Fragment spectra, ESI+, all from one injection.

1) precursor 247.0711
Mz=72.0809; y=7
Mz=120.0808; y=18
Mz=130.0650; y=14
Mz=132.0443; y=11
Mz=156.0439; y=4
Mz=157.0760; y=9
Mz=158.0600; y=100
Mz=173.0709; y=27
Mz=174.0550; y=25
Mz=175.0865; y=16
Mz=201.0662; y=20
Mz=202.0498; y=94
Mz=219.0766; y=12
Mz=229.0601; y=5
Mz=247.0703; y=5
Likely formula C12H10N2O4 ([M+H]+, ion C12H11N2O4+). RT = 9.8 min.
Possible structures for C12H10N2O4 [M+H]+ (probability): O=C1NC2(C(=O)O)CCC(=O)N2c2ccccc21: 0.15; something else: 0.85
Annotated peaks: m/z 247.0703 C12H11N2O4+ precursor; m/z 229.0601 C12H9N2O3+ (H2O lost); m/z 219.0766 C11H11N2O3+ (CO lost); m/z 202.0498 C11H8NO3+ (CH3NO lost); m/z 201.0662 C11H9N2O2+ (CH2O2 lost); m/z 175.0865 C10H11N2O+ (C2O3 lost); m/z 174.0550 C10H8NO2+ (C2H3NO2 lost); m/z 173.0709 C10H9N2O+ (C2H2O3 lost); m/z 158.0600 C10H8NO+ (C2H3NO3 lost); m/z 157.0760 C10H9N2+ (C2H2O4 lost); m/z 156.0439 C10H6NO+ (C2H5NO3 lost); m/z 132.0443 C8H6NO+; m/z 130.0650 C9H8N+

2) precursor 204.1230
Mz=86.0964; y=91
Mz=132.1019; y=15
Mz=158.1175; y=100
The ion is C9H18NO4+. Class: Carboxylic acids and derivatives. RT = 9.8 min.
Annotated peaks: m/z 158.1175 C8H16NO2+ (CH2O2 lost); m/z 132.1019 C6H14NO2+ (C3H4O2 lost); m/z 86.0964 C5H12N+

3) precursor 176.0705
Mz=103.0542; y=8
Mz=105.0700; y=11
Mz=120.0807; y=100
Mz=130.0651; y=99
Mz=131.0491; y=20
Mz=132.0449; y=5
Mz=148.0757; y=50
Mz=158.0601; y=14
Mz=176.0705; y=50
The ion is C10H10NO2+. RT = 10.1 min.
Annotated peaks: m/z 176.0705 C10H10NO2+ precursor; m/z 158.0601 C10H8NO+ (H2O lost); m/z 148.0757 C9H10NO+ (CO lost); m/z 132.0449 C8H6NO+ (C2H4O lost); m/z 131.0491 C9H7O+ (CH3NO lost); m/z 130.0651 C9H8N+ (CH2O2 lost); m/z 120.0807 C8H10N+ (C2O2 lost); m/z 105.0700 C8H9+ (C2HNO2 lost); m/z 103.0542 C8H7+ (C2H3NO2 lost)

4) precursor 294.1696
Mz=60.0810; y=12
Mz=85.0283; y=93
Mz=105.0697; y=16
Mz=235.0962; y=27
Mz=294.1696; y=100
The ion is C16H24NO4+. Class: Fatty Acyls. RT = 10.0 min.
Annotated peaks: m/z 294.1696 C16H24NO4+ precursor; m/z 235.0962 C13H15O4+ (C3H9N lost); m/z 105.0697 C8H9+; m/z 85.0283 C4H5O2+; m/z 60.0810 C3H10N+

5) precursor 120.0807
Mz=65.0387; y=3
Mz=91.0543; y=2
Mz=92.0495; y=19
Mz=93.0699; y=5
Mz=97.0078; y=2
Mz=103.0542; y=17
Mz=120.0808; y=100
The ion is C8H10N+. May be an in-source fragment. RT = 10.3 min.
Annotated peaks: m/z 120.0808 C8H10N+ precursor; m/z 103.0542 C8H7+ (NH3 lost); m/z 93.0699 C7H9+ (HCN lost); m/z 92.0495 C6H6N+ (C2H4 lost); m/z 91.0543 C7H7+ (CH3N lost); m/z 65.0387 C5H5+ (C3H5N lost)

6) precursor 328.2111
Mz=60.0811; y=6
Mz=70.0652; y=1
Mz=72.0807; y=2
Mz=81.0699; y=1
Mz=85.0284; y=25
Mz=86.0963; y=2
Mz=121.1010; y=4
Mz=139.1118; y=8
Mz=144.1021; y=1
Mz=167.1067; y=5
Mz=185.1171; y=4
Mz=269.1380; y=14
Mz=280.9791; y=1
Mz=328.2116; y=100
Lipid: CAR 10:2;O (C17H29NO5, [M+H]+). Only the carbons, unsaturation and extra oxygens of the chain are known. RT = 9.7 min.
Annotated peaks: m/z 328.2116 C17H30NO5+ precursor; m/z 269.1380 C14H21O5+ (C3H9N lost); m/z 185.1171 C10H17O3+; m/z 167.1067 C10H15O2+; m/z 144.1021 C7H14NO2+; m/z 139.1118 C9H15O+; m/z 121.1010 C9H13+; m/z 86.0963 C5H12N+; m/z 85.0284 C4H5O2+; m/z 81.0699 C6H9+; m/z 72.0807 C4H10N+; m/z 70.0652 C4H8N+; m/z 60.0811 C3H10N+

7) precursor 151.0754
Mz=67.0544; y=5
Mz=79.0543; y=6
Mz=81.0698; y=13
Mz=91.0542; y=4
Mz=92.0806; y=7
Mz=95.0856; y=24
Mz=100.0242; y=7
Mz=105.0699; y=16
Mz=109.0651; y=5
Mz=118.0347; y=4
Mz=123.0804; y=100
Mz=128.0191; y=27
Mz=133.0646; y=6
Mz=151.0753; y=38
The ion is C9H11O2+. RT = 10.3 min.
Possible structures for C9H12O3 [M+H-H2O]+ (probability): 4-(cyclopenten-1-yl)-4-oxobutanoic acid, O=C(O)CCC(=O)C1=CCCC1: 0.12; 3-(4-oxocyclohex-2-en-1-yl)propanoic acid, O=C(O)CCC1C=CC(=O)CC1: 0.08; something else: 0.80
Annotated peaks: m/z 151.0753 C9H11O2+ precursor; m/z 133.0646 C9H9O+ (H2O lost); m/z 123.0804 C8H11O+ (CO lost); m/z 109.0651 C7H9O+ (C2H2O lost); m/z 105.0699 C8H9+ (CH2O2 lost); m/z 95.0856 C7H11+ (C2O2 lost); m/z 91.0542 C7H7+ (C2H4O2 lost); m/z 81.0698 C6H9+ (C3H2O2 lost); m/z 79.0543 C6H7+ (C3H4O2 lost); m/z 67.0544 C5H7+ (C4H4O2 lost)

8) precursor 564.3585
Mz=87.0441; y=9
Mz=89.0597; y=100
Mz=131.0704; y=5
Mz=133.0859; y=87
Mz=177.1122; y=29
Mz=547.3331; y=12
Putatively dodecaethylene glycol (C24H50O13, [M+NH4]+): OCCOCCOCCOCCOCCOCCOCCOCCOCCOCCOCCOCCO. Class: Organooxygen compounds. RT = 9.8 min.
Annotated peaks: m/z 547.3331 C24H51O13+ (NH3 lost); m/z 177.1122 C8H17O4+; m/z 133.0859 C6H13O3+; m/z 131.0704 C6H11O3+; m/z 89.0597 C4H9O2+; m/z 87.0441 C4H7O2+

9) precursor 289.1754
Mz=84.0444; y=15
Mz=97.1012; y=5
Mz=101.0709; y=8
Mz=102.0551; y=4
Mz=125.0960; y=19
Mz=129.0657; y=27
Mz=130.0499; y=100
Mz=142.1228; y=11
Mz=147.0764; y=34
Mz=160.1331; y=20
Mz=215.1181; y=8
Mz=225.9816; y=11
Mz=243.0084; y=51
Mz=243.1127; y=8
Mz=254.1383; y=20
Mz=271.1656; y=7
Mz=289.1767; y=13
Likely formula C13H24N2O5 ([M+H]+, ion C13H25N2O5+). Class: Carboxylic acids and derivatives. RT = 10.2 min.
Possible structures for C13H24N2O5 [M+H]+ (probability): 5-amino-2-(3-hydroxyoctanoylamino)-5-oxopentanoic acid, CCCCCC(O)CC(=O)NC(CCC(N)=O)C(=O)O (in silico): 0.20; something else: 0.80
Annotated peaks: m/z 289.1767 C13H25N2O5+ precursor; m/z 271.1656 C13H23N2O4+ (H2O lost); m/z 254.1383 C13H20NO4+ (H2O + NH3 lost); m/z 160.1331 C8H18NO2+; m/z 147.0764 C5H11N2O3+; m/z 142.1228 C8H16NO+; m/z 130.0499 C5H8NO3+; m/z 129.0657 C5H9N2O2+; m/z 125.0960 C8H13O+; m/z 102.0551 C4H8NO2+; m/z 101.0709 C4H9N2O+; m/z 97.1012 C7H13+; m/z 84.0444 C4H6NO+

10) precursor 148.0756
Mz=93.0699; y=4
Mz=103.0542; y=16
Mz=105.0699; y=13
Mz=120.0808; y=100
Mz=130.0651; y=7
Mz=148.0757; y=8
The ion is C9H10NO+. RT = 10.1 min.
Annotated peaks: m/z 148.0757 C9H10NO+ precursor; m/z 130.0651 C9H8N+ (H2O lost); m/z 120.0808 C8H10N+ (CO lost); m/z 105.0699 C8H9+ (HNCO lost); m/z 103.0542 C8H7+ (CH3NO lost); m/z 93.0699 C7H9+ (C2HNO lost)

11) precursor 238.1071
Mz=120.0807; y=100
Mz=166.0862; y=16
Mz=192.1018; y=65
Likely formula C12H15NO4 ([M+H]+, ion C12H16NO4+). Class: Carboxylic acids and derivatives. RT = 10.2 min.
Possible structures for C12H15NO4 [M+H]+ (probability): N-lactoyl-phenylalanine, CC(O)C(=O)NC(Cc1ccccc1)C(=O)O: 0.27; something else: 0.73
Annotated peaks: m/z 192.1018 C11H14NO2+ (CH2O2 lost); m/z 166.0862 C9H12NO2+ (C3H4O2 lost); m/z 120.0807 C8H10N+

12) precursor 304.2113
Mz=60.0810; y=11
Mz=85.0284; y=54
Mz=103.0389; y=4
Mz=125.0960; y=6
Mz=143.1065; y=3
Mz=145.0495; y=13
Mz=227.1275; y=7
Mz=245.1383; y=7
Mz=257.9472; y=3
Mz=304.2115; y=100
acylcarnitine; CAR 8:0;O; C15H29NO5; [M+H]+. Only the carbons, unsaturation and extra oxygens of the chain are known. RT = 10.1 min.
Annotated peaks: m/z 304.2115 C15H30NO5+ precursor; m/z 245.1383 C12H21O5+ (C3H9N lost); m/z 227.1275 C12H19O4+ (C3H11NO lost); m/z 145.0495 C6H9O4+; m/z 143.1065 C8H15O2+; m/z 125.0960 C8H13O+; m/z 103.0389 C4H7O3+; m/z 85.0284 C4H5O2+; m/z 60.0810 C3H10N+

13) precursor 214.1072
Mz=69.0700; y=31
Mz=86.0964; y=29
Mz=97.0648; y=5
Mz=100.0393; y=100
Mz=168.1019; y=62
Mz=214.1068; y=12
The ion is C10H16NO4+. Class: Carboxylic acids and derivatives. RT = 9.8 min.
Annotated peaks: m/z 214.1068 C10H16NO4+ precursor; m/z 168.1019 C9H14NO2+ (CH2O2 lost); m/z 100.0393 C4H6NO2+; m/z 97.0648 C6H9O+; m/z 86.0964 C5H12N+; m/z 69.0700 C5H9+

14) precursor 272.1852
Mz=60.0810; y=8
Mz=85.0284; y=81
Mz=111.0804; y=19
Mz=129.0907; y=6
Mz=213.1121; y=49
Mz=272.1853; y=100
Lipid: CAR 7:1 (C14H25NO4, [M+H]+). Double-bond position and branching are not determined. RT = 10.2 min.
Annotated peaks: m/z 272.1853 C14H26NO4+ precursor; m/z 213.1121 C11H17O4+ (C3H9N lost); m/z 129.0907 C7H13O2+; m/z 111.0804 C7H11O+; m/z 85.0284 C4H5O2+; m/z 60.0810 C3H10N+

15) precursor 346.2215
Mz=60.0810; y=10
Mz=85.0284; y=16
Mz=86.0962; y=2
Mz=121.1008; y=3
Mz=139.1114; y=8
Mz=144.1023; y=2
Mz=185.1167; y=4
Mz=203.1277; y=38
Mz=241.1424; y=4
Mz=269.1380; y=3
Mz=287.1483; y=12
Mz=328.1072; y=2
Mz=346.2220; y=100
acylcarnitine; CAR 10:1;O2; C17H31NO6; [M+H]+. RT = 10.2 min.
Annotated peaks: m/z 346.2220 C17H32NO6+ precursor; m/z 287.1483 C14H23O6+ (C3H9N lost); m/z 269.1380 C14H21O5+ (C3H11NO lost); m/z 241.1424 C13H21O4+; m/z 203.1277 C10H19O4+; m/z 185.1167 C10H17O3+; m/z 144.1023 C7H14NO2+; m/z 139.1114 C9H15O+; m/z 121.1008 C9H13+; m/z 86.0962 C5H12N+; m/z 85.0284 C4H5O2+; m/z 60.0810 C3H10N+

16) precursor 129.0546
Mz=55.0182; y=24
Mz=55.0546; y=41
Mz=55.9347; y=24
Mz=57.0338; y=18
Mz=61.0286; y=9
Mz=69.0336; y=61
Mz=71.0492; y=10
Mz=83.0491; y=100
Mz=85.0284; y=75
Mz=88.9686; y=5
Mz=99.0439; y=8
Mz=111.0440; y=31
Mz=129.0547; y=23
The ion is C6H9O3+. May be an in-source fragment. RT = 10.0 min.
Annotated peaks: m/z 129.0547 C6H9O3+ precursor; m/z 111.0440 C6H7O2+ (H2O lost); m/z 99.0439 C5H7O2+ (CH2O lost); m/z 85.0284 C4H5O2+ (C2H4O lost); m/z 83.0491 C5H7O+ (CH2O2 lost); m/z 71.0492 C4H7O+ (C2H2O2 lost); m/z 69.0336 C4H5O+ (C2H4O2 lost); m/z 61.0286 C2H5O2+ (C4H4O lost); m/z 57.0338 C3H5O+ (C3H4O2 lost); m/z 55.0546 C4H7+ (C2H2O3 lost); m/z 55.0182 C3H3O+ (C3H6O2 lost)

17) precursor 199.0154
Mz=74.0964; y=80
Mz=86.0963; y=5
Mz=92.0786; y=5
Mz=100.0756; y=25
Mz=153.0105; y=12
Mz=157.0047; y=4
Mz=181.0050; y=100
The ion is C9H8ClO3+. This ion alone may not settle the call. RT = 10.3 min.
Annotated peaks: m/z 181.0050 C9H6ClO2+ (H2O lost); m/z 157.0047 C7H6ClO2+ (C2H2O lost); m/z 153.0105 C8H6ClO+ (CH2O2 lost)

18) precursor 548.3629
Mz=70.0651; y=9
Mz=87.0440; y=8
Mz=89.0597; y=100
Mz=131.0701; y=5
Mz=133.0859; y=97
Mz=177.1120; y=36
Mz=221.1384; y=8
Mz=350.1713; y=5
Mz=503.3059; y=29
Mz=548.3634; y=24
Likely formula C24H50O12 ([M+NH4]+, ion C24H54NO12+). Class: Organooxygen compounds. RT = 9.6 min.
Possible structures for C24H50O12 [M+NH4]+ (probability): CCOCCOCCOCCOCCOCCOCCOCCOCCOCCOCCOCCO (in silico): 0.13; something else: 0.87
Annotated peaks: m/z 548.3634 C24H54NO12+ precursor; m/z 503.3059 C22H47O12+ (C2H7N lost); m/z 221.1384 C10H21O5+; m/z 177.1120 C8H17O4+; m/z 133.0859 C6H13O3+; m/z 131.0701 C6H11O3+; m/z 89.0597 C4H9O2+; m/z 87.0440 C4H7O2+

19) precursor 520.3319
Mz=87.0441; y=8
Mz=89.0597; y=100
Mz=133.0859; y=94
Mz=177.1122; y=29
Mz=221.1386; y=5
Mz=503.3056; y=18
[M+NH4]+, C22H46O12, OCCOCCOCCOCCOCCOCCOCCOCCOCCOCCOCCO, undecaethylene glycol [level 2]. Compound class: Organooxygen compounds. RT = 9.6 min.
Annotated peaks: m/z 503.3056 C22H47O12+ (NH3 lost); m/z 221.1386 C10H21O5+; m/z 177.1122 C8H17O4+; m/z 133.0859 C6H13O3+; m/z 89.0597 C4H9O2+; m/z 87.0441 C4H7O2+

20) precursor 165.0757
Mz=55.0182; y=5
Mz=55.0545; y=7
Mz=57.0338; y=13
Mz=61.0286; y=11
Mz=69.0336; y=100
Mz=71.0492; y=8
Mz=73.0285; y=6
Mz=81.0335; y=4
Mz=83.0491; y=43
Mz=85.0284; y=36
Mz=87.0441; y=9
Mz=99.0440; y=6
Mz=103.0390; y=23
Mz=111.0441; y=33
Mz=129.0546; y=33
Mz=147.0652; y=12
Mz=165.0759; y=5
The ion is C6H13O5+. Class: Organooxygen compounds. RT = 9.9 min.
Annotated peaks: m/z 165.0759 C6H13O5+ precursor; m/z 147.0652 C6H11O4+ (H2O lost); m/z 129.0546 C6H9O3+ (2 H2O lost); m/z 111.0441 C6H7O2+ (3 H2O lost); m/z 103.0390 C4H7O3+ (C2H6O2 lost); m/z 99.0440 C5H7O2+ (CH6O3 lost); m/z 87.0441 C4H7O2+ (C2H6O3 lost); m/z 85.0284 C4H5O2+ (C2H8O3 lost); m/z 83.0491 C5H7O+ (CH6O4 lost); m/z 81.0335 C5H5O+ (CH8O4 lost); m/z 73.0285 C3H5O2+ (C3H8O3 lost); m/z 71.0492 C4H7O+ (C2H6O4 lost); m/z 69.0336 C4H5O+ (C2H8O4 lost); m/z 61.0286 C2H5O2+; m/z 57.0338 C3H5O+; m/z 55.0545 C4H7+; m/z 55.0182 C3H3O+

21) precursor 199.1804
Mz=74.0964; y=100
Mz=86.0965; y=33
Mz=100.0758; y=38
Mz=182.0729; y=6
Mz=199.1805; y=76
Likely formula C11H22N2O ([M+H]+, ion C11H23N2O+). Class: Organic carbonic acids and derivatives. RT = 9.9 min.
Possible structures for C11H22N2O [M+H]+ (probability): 3-cyclohexyl-1,1-diethylurea, CCN(CC)C(=O)NC1CCCCC1: 0.20; something else: 0.80
Annotated peaks: m/z 199.1805 C11H23N2O+ precursor; m/z 100.0758 C5H10NO+ (C6H13N lost); m/z 86.0965 C5H12N+; m/z 74.0964 C4H12N+

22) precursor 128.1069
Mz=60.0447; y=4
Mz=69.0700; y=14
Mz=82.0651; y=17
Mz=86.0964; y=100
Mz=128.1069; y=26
The ion is C7H14NO+. RT = 9.7 min.
Possible structures (probability): 3-Amino-5-methylhexanoic acid, CC(C)CC(N)CC(=O)O as [M+H-H2O]+: 0.24; 4-butylazetidin-2-one, CCCCC1CC(=O)N1 as [M+H]+: 0.05; 3-Amino-4-methylhexanoic acid, CCC(C)C(N)CC(=O)O as [M+H-H2O]+: 0.04; 4-(2-methylpropyl)azetidin-2-one, CC(C)CC1CC(=O)N1 as [M+H]+: 0.03; something else: 0.64
Annotated peaks: m/z 128.1069 C7H14NO+ precursor; m/z 86.0964 C5H12N+ (C2H2O lost); m/z 82.0651 C5H8N+ (C2H6O lost); m/z 69.0700 C5H9+ (C2H5NO lost); m/z 60.0447 C2H6NO+ (C5H8 lost)

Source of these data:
Organism or sample type: Homo sapiens
Sample metadata: method: LC-MS/MS positive, data-dependent MS2 setting IE0; material: vaginal fluid
Study: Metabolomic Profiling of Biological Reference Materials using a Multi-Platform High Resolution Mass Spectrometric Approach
Tags: Metabolomics, Biofluid
